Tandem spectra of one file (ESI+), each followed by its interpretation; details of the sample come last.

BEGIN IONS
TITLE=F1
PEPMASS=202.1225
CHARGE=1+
173.083 19
174.091 433 C11H12NO+ loss of C2H4
175.095 42
202.123 999 C13H16NO+ precursor
END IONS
The ion is C13H16NO+. (p = 1.00). It comes off at 13.5 min.

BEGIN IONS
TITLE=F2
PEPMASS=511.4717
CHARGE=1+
55.055 39
57.071 815 C4H9+
59.061 37
71.086 999 C5H11+
73.029 31
83.050 86 C5H7O+
85.102 640 C6H13+
89.060 33
91.931 132
97.102 31
99.118 83 C7H15+
101.060 410 C5H9O2+
111.044 306 C6H7O2+
113.133 74 C8H17+
129.055 426 C6H9O3+
147.065 306 C6H11O4+
311.258 254 C19H35O3+
329.269 92 C19H37O4+
469.329 195
470.332 169
END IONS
The ion is C32H63O4+. Likely class: Fatty Acyls. (p = 0.99). It comes off at 13.4 min.

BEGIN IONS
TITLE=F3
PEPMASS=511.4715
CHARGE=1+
55.055 36
57.071 774 C4H9+
59.061 32
71.086 999 C5H11+
83.050 56 C5H7O+
85.102 546 C6H13+
91.932 61
99.117 82 C7H15+
101.060 388 C5H9O2+
111.044 296 C6H7O2+
113.133 71 C8H17+
129.055 372 C6H9O3+
147.065 300 C6H11O4+
311.258 223 C19H35O3+
312.260 32
469.326 126
470.335 154
END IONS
The ion is C32H63O4+. Likely class: Fatty Acyls. (p = 0.99). It comes off at 13.6 min.

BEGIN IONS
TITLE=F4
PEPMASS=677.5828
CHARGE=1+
59.061 999 C2H7N2+
69.071 36
82.066 180 C5H8N+
84.912 31
91.931 38
100.077 43 C5H10NO+
145.097 994 C6H13N2O2+
363.300 52
381.311 351 C22H41N2O3+
382.316 34
399.322 134 C22H43N2O4+
417.388 30
631.455 31
677.580 129 C41H77N2O5+ precursor
END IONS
The ion is C41H77N2O5+. Another ion of the same compound would help confirm this. (p = 0.93). It comes off at 13.5 min.

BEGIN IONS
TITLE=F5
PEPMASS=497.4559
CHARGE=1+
55.055 66 C4H7+
57.071 758 C4H9+
59.061 35
71.086 999 C5H11+
83.050 125 C5H7O+
85.102 625 C6H13+
87.045 34
91.930 82
97.102 31
99.117 96 C7H15+
101.060 410 C5H9O2+
111.044 381 C6H7O2+
113.133 89 C8H17+
129.055 405 C6H9O3+
147.065 311 C6H11O4+
297.244 179 C18H33O3+
311.257 125
END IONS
The ion is C31H61O4+. Likely class: Fatty Acyls. (p = 0.98). It comes off at 13.6 min.

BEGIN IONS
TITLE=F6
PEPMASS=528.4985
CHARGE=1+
57.071 838 C4H9+
59.061 126
69.070 37
71.086 999 C5H11+
83.050 62 C5H7O+
85.102 604 C6H13+
88.113 161
91.928 120
91.934 105
99.117 32
101.060 347 C5H9O2+
111.044 297 C6H7O2+
113.133 67 C8H17+
129.055 411 C6H9O3+
144.033 32
147.065 277 C6H11O4+
293.121 30
311.258 401
312.261 39
329.268 157 C19H37O4+
469.327 112
511.470 193 C32H63O4+ loss of NH3
END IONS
The ion is C32H66NO4+. Likely class: Fatty Acyls. (p = 1.00). It comes off at 13.5 min.

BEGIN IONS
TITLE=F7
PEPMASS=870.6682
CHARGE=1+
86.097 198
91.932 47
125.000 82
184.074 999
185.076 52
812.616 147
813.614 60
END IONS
Not annotated. It comes off at 13.3 min.

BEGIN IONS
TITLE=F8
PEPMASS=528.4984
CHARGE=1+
57.071 753 C4H9+
59.061 42
71.086 999 C5H11+
85.102 577 C6H13+
88.113 122
91.929 95
99.117 57 C7H15+
101.060 291 C5H9O2+
102.128 37
111.044 240 C6H7O2+
113.133 57 C8H17+
129.055 461 C6H9O3+
147.065 283 C6H11O4+
311.259 448
312.260 34
329.269 145 C19H37O4+
469.328 163
511.471 143 C32H63O4+ loss of NH3
END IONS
The ion is C32H66NO4+. Likely class: Fatty Acyls. (p = 1.00). It comes off at 13.3 min.

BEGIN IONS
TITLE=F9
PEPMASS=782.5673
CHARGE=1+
59.061 52
60.082 48 C3H10N+
86.097 238 C5H12N+
91.929 78
104.108 72 C5H14NO+
118.123 101 C6H16NO+
125.000 98
146.982 131 C2H5NaO4P+
184.074 999
782.566 127 C42H82NNaO8P+ precursor
END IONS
The ion is C42H82NNaO8P+. Likely class: Glycerophospholipids. (p = 0.95). It comes off at 13.4 min.

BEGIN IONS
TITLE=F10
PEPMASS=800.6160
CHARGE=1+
59.061 48
60.082 45 C3H10N+
86.097 209 C5H12N+
91.932 67
125.000 92 C2H6O4P+
184.074 999 C5H15NO4P+
185.077 50
198.089 44 C6H17NO4P+
800.620 107 C45H87NO8P+ precursor
END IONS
The ion is C45H87NO8P+. Likely class: Glycerophospholipids. (p = 1.00). It comes off at 13.4 min.

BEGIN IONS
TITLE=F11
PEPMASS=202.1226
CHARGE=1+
174.091 451 C11H12NO+ loss of C2H4
175.095 42
202.123 999 C13H16NO+ precursor
END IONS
The ion is C13H16NO+. Likely class: Quinolines and derivatives. (p = 1.00). It comes off at 13.7 min.

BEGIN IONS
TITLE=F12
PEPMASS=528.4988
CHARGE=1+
55.055 38
57.071 884 C4H9+
59.061 123
71.086 999 C5H11+
83.050 42 C5H7O+
85.102 632 C6H13+
88.113 166
91.929 91
99.117 108 C7H15+
101.060 380 C5H9O2+
111.045 354 C6H7O2+
113.132 32
127.148 41 C9H19+
129.055 405 C6H9O3+
147.065 347 C6H11O4+
311.258 414
329.268 161 C19H37O4+
469.328 57
511.470 196 C32H63O4+ loss of NH3
512.476 36
END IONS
The ion is C32H66NO4+. Likely class: Fatty Acyls. (p = 1.00). It comes off at 13.7 min.

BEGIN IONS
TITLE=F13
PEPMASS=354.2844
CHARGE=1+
59.050 228 C3H7O+
87.045 119 C4H7O2+
101.097 31
103.076 999 C5H11O2+
104.079 42
119.071 36
163.133 32
175.133 67 C9H19O3+
END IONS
Likely formula C17H36O6 ([M+NH4]+, ion C17H40NO6+). Likely class: Organooxygen compounds. (p = 0.95). It comes off at 13.6 min.
Candidates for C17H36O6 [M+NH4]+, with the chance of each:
  CCCCOCCOCCOCOCCOCCOCCCC, p=42%
  none of these, p=58%

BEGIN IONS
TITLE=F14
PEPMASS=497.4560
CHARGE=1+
55.055 71 C4H7+
57.071 857 C4H9+
59.061 68
69.071 32
71.086 999 C5H11+
73.029 36
83.050 82 C5H7O+
85.102 681 C6H13+
89.060 36
91.929 67
99.118 121 C7H15+
101.060 425 C5H9O2+
111.044 419 C6H7O2+
113.133 88 C8H17+
129.055 480 C6H9O3+
147.065 370 C6H11O4+
297.243 139 C18H33O3+
311.258 99 C19H35O3+
315.254 31
END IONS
The ion is C31H61O4+. Likely class: Fatty Acyls. (p = 0.98). It comes off at 13.4 min.

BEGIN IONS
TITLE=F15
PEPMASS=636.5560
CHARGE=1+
55.055 81 C4H7+
57.034 80 C3H5O+
59.061 91
67.055 292 C5H7+
69.071 278 C5H9+
79.055 146 C6H7+
81.071 475 C6H9+
83.086 234 C6H11+
88.113 999
93.070 89 C7H9+
95.086 406 C7H11+
97.102 172 C7H13+
107.086 147 C8H11+
109.102 250 C8H13+
121.102 146 C9H13+
310.310 151 C20H40NO+
337.274 821 C21H37O3+
338.278 76
339.290 933 C21H39O3+
340.293 84
601.519 410 C39H69O4+ loss of H2O + NH3
602.519 150 C38H68NO4+ loss of CH6O
END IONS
The ion is C39H74NO5+. Likely class: Glycerolipids. (p = 1.00). It comes off at 13.7 min.

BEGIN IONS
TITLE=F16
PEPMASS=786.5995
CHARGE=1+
60.082 34
86.097 182 C5H12N+
125.000 102 C2H6O4P+
184.073 999 C5H15NO4P+
786.601 75 C44H85NO8P+ precursor
END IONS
phosphatidylcholine; PC 36:2; C44H84NO8P; [M+H]+. It comes off at 13.3 min.

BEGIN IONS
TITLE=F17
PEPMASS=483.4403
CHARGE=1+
55.055 80 C4H7+
57.071 863 C4H9+
59.061 99
71.086 999 C5H11+
85.102 824 C6H13+
91.931 413
99.118 56 C7H15+
101.060 536 C5H9O2+
111.045 474 C6H7O2+
111.118 46 C8H15+
113.133 83 C8H17+
129.055 676 C6H9O3+
147.065 503 C6H11O4+
297.243 106 C18H33O3+
308.852 58
455.679 58
END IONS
Likely formula C30H58O4 ([M+H]+, ion C30H59O4+). Likely class: Fatty Acyls. (p = 0.98). It comes off at 13.4 min.
Candidates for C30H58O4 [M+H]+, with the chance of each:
  bis(10-methylundecyl) hexanedioate, CC(C)CCCCCCCCCOC(=O)CCCCC(=O)OCCCCCCCCCC(C)C, p=24%
  didodecyl hexanedioate, CCCCCCCCCCCCOC(=O)CCCCC(=O)OCCCCCCCCCCCC, p=9%
  bis(2-ethyldecyl) hexanedioate, CCCCCCCCC(CC)COC(=O)CCCCC(=O)OCC(CC)CCCCCCCC, p=5%
  bis(2-butyloctyl) hexanedioate, CCCCCCC(CCCC)COC(=O)CCCCC(=O)OCC(CCCC)CCCCCC, p=4%
  none of these, p=58%

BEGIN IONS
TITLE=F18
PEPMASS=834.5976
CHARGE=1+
86.097 266 C5H12N+
91.933 75
125.000 72 C2H6O4P+
146.982 179
184.074 999 C5H15NO4P+
651.531 49
834.602 170 C48H85NO8P+ precursor
END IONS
[M+H]+ of PC 40:6, C48H84NO8P. (p = 0.97). It comes off at 13.4 min.

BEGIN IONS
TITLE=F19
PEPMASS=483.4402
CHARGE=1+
55.055 94 C4H7+
57.071 999 C4H9+
58.035 47
59.061 228
71.086 991 C5H11+
85.102 835 C6H13+
91.929 363
99.117 104 C7H15+
101.060 555 C5H9O2+
111.044 419 C6H7O2+
113.133 68 C8H17+
129.055 512 C6H9O3+
147.045 60
147.065 524 C6H11O4+
288.820 68
297.244 297 C18H33O3+
379.140 54
452.410 66
END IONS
Likely formula C30H58O4 ([M+H]+, ion C30H59O4+). Likely class: Fatty Acyls. (p = 0.98). It comes off at 13.6 min.
Candidates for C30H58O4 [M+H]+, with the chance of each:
  bis(10-methylundecyl) hexanedioate, CC(C)CCCCCCCCCOC(=O)CCCCC(=O)OCCCCCCCCCC(C)C, p=24%
  didodecyl hexanedioate, CCCCCCCCCCCCOC(=O)CCCCC(=O)OCCCCCCCCCCCC, p=9%
  bis(2-ethyldecyl) hexanedioate, CCCCCCCCC(CC)COC(=O)CCCCC(=O)OCC(CC)CCCCCCCC, p=5%
  bis(2-butyloctyl) hexanedioate, CCCCCCC(CCCC)COC(=O)CCCCC(=O)OCC(CCCC)CCCCCC, p=4%
  none of these, p=58%

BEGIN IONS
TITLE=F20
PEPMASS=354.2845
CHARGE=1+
59.050 235 C3H7O+
87.045 123 C4H7O2+
101.097 34
103.076 999 C5H11O2+
104.079 41
119.071 34
163.133 32
175.133 59 C9H19O3+
END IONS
Likely formula C17H36O6 ([M+NH4]+, ion C17H40NO6+). Likely class: Organooxygen compounds. (p = 0.95). It comes off at 13.5 min.
Candidates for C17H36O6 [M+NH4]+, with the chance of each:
  CCCCOCCOCCOCOCCOCCOCCCC, p=42%
  none of these, p=58%

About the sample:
Organism: Homo sapiens
Instrument: Q-Exactive
Preparation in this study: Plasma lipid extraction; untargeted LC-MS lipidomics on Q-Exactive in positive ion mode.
Material: plasma
Method: positive mode LC-MS, Q-Exactive
Clinical group: early-stage lung cancer
Dataset: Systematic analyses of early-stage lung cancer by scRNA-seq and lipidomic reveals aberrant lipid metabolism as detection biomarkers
